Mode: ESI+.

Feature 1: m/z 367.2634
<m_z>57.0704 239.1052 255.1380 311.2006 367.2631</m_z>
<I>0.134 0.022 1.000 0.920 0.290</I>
<annotation>"C4H9+" "" "C17H19O2+" "C21H27O2+ (C4H8 lost)" "precursor"</annotation>
Which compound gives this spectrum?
Ion formula probably C25H35O2+. (p = 0.83). Retention 522 s.

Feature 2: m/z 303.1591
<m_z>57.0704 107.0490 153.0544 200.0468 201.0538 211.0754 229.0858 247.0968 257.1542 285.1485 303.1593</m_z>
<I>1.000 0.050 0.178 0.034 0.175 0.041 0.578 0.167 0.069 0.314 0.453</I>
<annotation>"C4H9+" "C7H7O+" "C8H9O3+" "" "C12H9O3+" "" "C14H13O3+ (C4H10O lost)" "C14H15O4+ (C4H8 lost)" "C17H21O2+ (CH2O2 lost)" "C18H21O3+ (H2O lost)" "precursor"</annotation>
Annotation?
Composition C18H23O4+; not identified further. (p = 0.99). Retention 512 s.

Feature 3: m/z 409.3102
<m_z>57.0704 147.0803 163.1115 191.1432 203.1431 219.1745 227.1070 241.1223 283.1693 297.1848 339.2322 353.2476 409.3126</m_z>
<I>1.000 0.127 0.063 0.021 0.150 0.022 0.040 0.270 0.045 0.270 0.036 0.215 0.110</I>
<annotation>"C4H9+" "C10H11O+" "C11H15O+" "" "C14H19O+" "" "C15H15O2+" "C16H17O2+" "C19H23O2+" "C20H25O2+" "" "C24H33O2+ (C4H8 lost)" "precursor"</annotation>
What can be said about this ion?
Likely formula C28H40O2 ([M+H]+, ion C28H41O2+). (p = 0.83). Retention 521 s.
Possible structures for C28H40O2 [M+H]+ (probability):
  CC(C)(C)C1=CC(=C2C=C(C(C)(C)C)C(=O)C(C(C)(C)C)=C2)C=C(C(C)(C)C)C1=O (0.20)
  CC(C)(C)C1=CC(=C2C=C(C(C)(C)C)C(=O)C(C(C)(C)C)=C2)C(=O)C(C(C)(C)C)=C1 (0.05)
  CC(C)(C)C1=CC(=C2C=C(C(C)(C)C)C=C(C(C)(C)C)C2=O)C(=O)C(C(C)(C)C)=C1 (0.03)
  something else (0.72)

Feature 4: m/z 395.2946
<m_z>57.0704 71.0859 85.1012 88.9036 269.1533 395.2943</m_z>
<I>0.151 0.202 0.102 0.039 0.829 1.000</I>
<annotation>"C4H9+" "C5H11+" "C6H13+" "" "C18H21O2+" "precursor"</annotation>
What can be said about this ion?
Level 4: C27H39O2+. Retention 572 s.

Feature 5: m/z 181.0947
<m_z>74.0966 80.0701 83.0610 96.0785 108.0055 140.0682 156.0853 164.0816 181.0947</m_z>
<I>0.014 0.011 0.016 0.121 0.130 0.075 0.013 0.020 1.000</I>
<annotation>"C4H12N+" "" "C4H7N2+ (C3H7NaO2 lost)" "C4H11NNa+ (C3H3NO2 lost)" "C3H3NNaO2+ (C4H11N lost)" "C5H11NNaO2+ (C2H3N lost)" "" "" "precursor"</annotation>
Which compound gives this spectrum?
Likely formula C7H14N2O2 ([M+Na]+, ion C7H14N2NaO2+). (p = 0.97). Retention 709 s.
Possible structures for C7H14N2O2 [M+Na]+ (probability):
  N-(diethylcarbamoyl)acetamide, CCN(CC)C(=O)NC(C)=O (0.14)
  something else (0.86)

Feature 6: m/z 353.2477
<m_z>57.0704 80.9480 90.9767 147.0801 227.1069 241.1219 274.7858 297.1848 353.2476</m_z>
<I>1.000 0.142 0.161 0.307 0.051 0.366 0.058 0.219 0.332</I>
<annotation>"C4H9+" "" "" "C10H11O+" "C15H15O2+" "C16H17O2+" "" "C20H25O2+ (C4H8 lost)" "precursor"</annotation>
Best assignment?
Composition C24H33O2+; not identified further. (p = 1.00). Retention 523 s.

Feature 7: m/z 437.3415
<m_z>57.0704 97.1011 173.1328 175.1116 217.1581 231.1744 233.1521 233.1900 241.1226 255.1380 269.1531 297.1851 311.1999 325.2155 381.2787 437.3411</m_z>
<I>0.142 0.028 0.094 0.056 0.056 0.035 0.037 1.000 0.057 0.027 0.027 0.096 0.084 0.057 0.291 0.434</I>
<annotation>"C4H9+" "" "C13H17+" "C12H15O+" "C15H21O+" "" "" "C16H25O+" "C16H17O2+" "" "" "C20H25O2+" "C21H27O2+" "C22H29O2+" "C26H37O2+ (C4H8 lost)" "precursor"</annotation>
What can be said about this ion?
Composition C30H45O2+; not identified further. (p = 0.98). Retention 559 s.
Possible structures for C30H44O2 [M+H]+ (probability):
  COc1c(C(C)(C)C)cc(C=C2C=C(C(C)(C)C)C(=O)C(C(C)(C)C)=C2)cc1C(C)(C)C (0.17)
  CC(C)(C)c1cc(C=Cc2cc(C(C)(C)C)c(O)c(C(C)(C)C)c2)cc(C(C)(C)C)c1O (0.10)
  something else (0.73)

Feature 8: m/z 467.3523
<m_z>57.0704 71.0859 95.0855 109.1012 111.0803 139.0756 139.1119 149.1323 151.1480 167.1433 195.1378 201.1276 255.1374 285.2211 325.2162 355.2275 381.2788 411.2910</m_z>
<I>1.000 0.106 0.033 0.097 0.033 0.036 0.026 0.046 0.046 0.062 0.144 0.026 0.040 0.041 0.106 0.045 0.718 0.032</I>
<annotation>"C4H9+" "C5H11+" "" "C8H13+" "" "" "" "C11H17+" "C11H19+" "C11H19O+" "C12H19O2+" "" "" "C20H29O+" "C22H29O2+" "C23H31O3+" "C26H37O2+ (C5H10O lost)" ""</annotation>
Best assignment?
Ion formula probably C31H47O3+. (p = 0.81). Retention 523 s.

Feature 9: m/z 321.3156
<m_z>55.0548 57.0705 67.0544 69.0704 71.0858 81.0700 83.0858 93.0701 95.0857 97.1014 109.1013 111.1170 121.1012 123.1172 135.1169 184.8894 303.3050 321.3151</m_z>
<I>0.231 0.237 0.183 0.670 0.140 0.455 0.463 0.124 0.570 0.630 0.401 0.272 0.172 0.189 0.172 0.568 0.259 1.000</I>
<annotation>"C4H7+" "C4H9+" "C5H7+" "C5H9+" "C5H11+" "C6H9+" "C6H11+" "C7H9+" "C7H11+" "C7H13+" "C8H13+" "C8H15+" "C9H13+" "C9H15+" "C10H15+" "" "C22H39+ (H2O lost)" "precursor"</annotation>
Best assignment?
Composition C22H41O+; not identified further. (p = 1.00). Retention 550 s.

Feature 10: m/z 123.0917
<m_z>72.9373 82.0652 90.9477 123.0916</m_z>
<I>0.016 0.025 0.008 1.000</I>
<annotation>"" "C5H8N+ (C2H3N lost)" "" "precursor"</annotation>
What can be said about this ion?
Composition C7H11N2+; not identified further. (p = 1.00). Retention 706 s.

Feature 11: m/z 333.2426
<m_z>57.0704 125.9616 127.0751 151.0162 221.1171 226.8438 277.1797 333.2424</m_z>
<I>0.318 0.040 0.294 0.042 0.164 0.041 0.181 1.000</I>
<annotation>"C4H9+" "" "C7H11O2+" "" "C13H17O3+" "" "C17H25O3+ (C4H8 lost)" "precursor"</annotation>
What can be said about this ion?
Composition C21H33O3+; not identified further. (p = 0.97). Retention 525 s.

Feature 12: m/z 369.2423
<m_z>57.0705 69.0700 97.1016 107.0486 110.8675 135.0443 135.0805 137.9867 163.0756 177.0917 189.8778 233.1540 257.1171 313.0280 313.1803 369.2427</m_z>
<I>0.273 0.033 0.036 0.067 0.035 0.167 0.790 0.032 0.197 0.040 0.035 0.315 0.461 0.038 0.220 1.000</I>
<annotation>"C4H9+" "C5H9+" "C7H13+" "C7H7O+" "" "C8H7O2+" "C9H11O+" "" "C10H11O2+" "C11H13O2+" "" "C15H21O2+" "C16H17O3+" "" "C20H25O3+ (C4H8 lost)" "precursor"</annotation>
Identity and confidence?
Composition C24H33O3+; not identified further. (p = 0.96). Retention 534 s.

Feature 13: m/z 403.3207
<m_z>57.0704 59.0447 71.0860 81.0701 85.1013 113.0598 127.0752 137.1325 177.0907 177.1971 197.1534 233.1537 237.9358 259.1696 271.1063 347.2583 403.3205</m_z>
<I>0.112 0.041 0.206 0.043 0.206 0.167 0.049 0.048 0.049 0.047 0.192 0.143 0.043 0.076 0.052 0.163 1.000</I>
<annotation>"C4H9+" "" "C5H11+" "C6H9+" "C6H13+" "C6H9O2+" "C7H11O2+" "C10H17+" "C11H13O2+" "" "C12H21O2+" "C15H21O2+" "" "C17H23O2+" "" "C22H35O3+ (C4H8 lost)" "precursor"</annotation>
What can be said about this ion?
Composition C26H43O3+; not identified further. (p = 0.99). Retention 567 s.

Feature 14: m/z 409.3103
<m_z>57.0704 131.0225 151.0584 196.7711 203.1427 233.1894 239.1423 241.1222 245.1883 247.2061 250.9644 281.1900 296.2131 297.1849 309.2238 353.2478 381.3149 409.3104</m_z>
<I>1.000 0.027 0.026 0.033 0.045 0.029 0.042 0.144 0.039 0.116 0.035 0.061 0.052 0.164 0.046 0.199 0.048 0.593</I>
<annotation>"C4H9+" "" "" "" "C14H19O+" "" "C17H19O+" "C16H17O2+" "" "C17H27O+" "" "C20H25O+" "" "C20H25O2+" "" "C24H33O2+ (C4H8 lost)" "C27H41O+ (CO lost)" "precursor"</annotation>
Annotation?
Composition C28H41O2+; not identified further. (p = 0.99). Retention 591 s.

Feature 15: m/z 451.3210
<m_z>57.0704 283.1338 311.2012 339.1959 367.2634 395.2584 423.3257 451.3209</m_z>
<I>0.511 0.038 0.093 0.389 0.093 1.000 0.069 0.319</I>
<annotation>"C4H9+" "" "C21H27O2+" "C22H27O3+" "C25H35O2+ (C5H8O lost)" "C26H35O3+ (C4H8 lost)" "C29H43O2+ (CO lost)" "precursor"</annotation>
Annotation?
Composition C30H43O3+; not identified further. (p = 0.99). Retention 547 s.

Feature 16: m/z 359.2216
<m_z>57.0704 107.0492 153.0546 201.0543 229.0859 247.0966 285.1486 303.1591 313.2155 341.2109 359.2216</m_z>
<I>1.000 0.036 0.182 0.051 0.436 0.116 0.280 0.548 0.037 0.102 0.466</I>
<annotation>"C4H9+" "" "C8H9O3+" "C12H9O3+" "C14H13O3+" "C14H15O4+" "C18H21O3+ (C4H10O lost)" "C18H23O4+ (C4H8 lost)" "" "C22H29O3+ (H2O lost)" "precursor"</annotation>
Which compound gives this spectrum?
Composition C22H31O4+; not identified further. (p = 0.99). Retention 511 s.

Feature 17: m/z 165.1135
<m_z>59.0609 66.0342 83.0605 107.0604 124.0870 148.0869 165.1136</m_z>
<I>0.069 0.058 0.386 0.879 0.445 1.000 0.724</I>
<annotation>"C2H7N2+" "C4H4N+ (C4H9N3 lost)" "C4H7N2+ (C4H6N2 lost)" "C6H7N2+ (C2H6N2 lost)" "C6H10N3+ (C2H3N lost)" "C8H10N3+ (NH3 lost)" "precursor"</annotation>
Which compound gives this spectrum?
Composition C8H13N4+; not identified further. (p = 1.00). Retention 709 s.

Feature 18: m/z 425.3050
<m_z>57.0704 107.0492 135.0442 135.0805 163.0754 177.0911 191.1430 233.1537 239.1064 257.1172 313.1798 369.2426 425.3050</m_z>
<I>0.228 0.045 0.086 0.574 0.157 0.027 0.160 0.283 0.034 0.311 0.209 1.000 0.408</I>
<annotation>"C4H9+" "C7H7O+" "C8H7O2+" "C9H11O+" "C10H11O2+" "" "C13H19O+" "C15H21O2+" "" "C16H17O3+" "C20H25O3+" "C24H33O3+ (C4H8 lost)" "precursor"</annotation>
Identity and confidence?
Composition C28H41O3+; not identified further. (p = 0.99). Retention 533 s.

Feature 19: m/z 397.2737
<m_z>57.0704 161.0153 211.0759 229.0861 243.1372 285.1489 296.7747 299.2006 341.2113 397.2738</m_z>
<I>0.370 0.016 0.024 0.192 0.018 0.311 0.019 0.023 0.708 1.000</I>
<annotation>"C4H9+" "" "" "C14H13O3+" "" "C18H21O3+" "" "" "C22H29O3+ (C4H8 lost)" "precursor"</annotation>
Best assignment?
Composition C26H37O3+; not identified further. (p = 0.99). Retention 533 s.

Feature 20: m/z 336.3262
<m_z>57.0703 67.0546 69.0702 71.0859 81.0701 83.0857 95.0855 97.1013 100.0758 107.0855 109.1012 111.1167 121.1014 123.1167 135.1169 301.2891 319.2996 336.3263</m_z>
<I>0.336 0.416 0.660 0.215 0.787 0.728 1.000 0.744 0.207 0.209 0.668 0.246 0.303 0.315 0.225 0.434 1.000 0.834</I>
<annotation>"C4H9+" "C5H7+" "C5H9+" "C5H11+" "C6H9+" "C6H11+" "C7H11+" "C7H13+" "C5H10NO+" "C8H11+" "C8H13+" "C8H15+" "C9H13+" "C9H15+" "C10H15+" "C22H37+ (H2O + NH3 lost)" "C22H39O+ (NH3 lost)" "precursor"</annotation>
Identity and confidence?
Likely formula C22H41NO ([M+H]+, ion C22H42NO+). (p = 0.93). Retention 521 s.

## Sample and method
Source given for the study: environmental samples
Instrument: Q Exactive
Preparation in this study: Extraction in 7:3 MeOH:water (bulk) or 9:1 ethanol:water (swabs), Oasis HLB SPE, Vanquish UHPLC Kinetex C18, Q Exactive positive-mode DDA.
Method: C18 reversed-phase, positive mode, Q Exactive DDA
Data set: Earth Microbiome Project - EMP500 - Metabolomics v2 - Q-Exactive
